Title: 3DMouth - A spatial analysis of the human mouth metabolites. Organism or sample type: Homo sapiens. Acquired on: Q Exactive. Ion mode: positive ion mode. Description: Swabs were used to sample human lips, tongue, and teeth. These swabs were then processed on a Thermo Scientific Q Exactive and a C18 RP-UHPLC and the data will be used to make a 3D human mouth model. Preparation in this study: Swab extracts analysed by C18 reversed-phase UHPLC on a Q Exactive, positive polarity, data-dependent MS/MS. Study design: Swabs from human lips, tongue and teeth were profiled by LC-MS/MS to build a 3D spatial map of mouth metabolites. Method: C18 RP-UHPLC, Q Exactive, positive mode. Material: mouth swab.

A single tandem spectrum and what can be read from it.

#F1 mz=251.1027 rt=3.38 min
strong (>30%): 175.0502 [C9H7N2O2+] 193.0607 [C9H9N2O3+] 251.1024 [precursor]
medium (5-30%): 121.0762 [C7H9N2+] 147.0552 [C8H7N2O+] 149.0709 [C8H9N2O+] 163.1229 [C10H15N2+] 176.0537 179.0000 187.0865 [C11H11N2O+] 189.0482 189.1022 [C11H13N2O+] 194.0643 207.1127 [C11H15N2O2+] 215.0815 [C12H11N2O2+]
weak (<5%): 85.0654 89.0602 103.0758 104.0499 106.0654 [C7H8N+] 111.0443 123.0917 [C7H11N2+] 124.0757 [C7H10NO+] 132.0444 146.0963 148.0994 150.0549 [C8H8NO2+] 150.0741 155.0703 161.1071 [C10H13N2+] 164.1067 166.0736 173.0813 188.0509 208.1156 233.0923 [C12H13N2O3+]
Ion C12H15N2O4+, likely [M+H]+ of C12H14N2O4; structure open. Estimated probability 0.98.
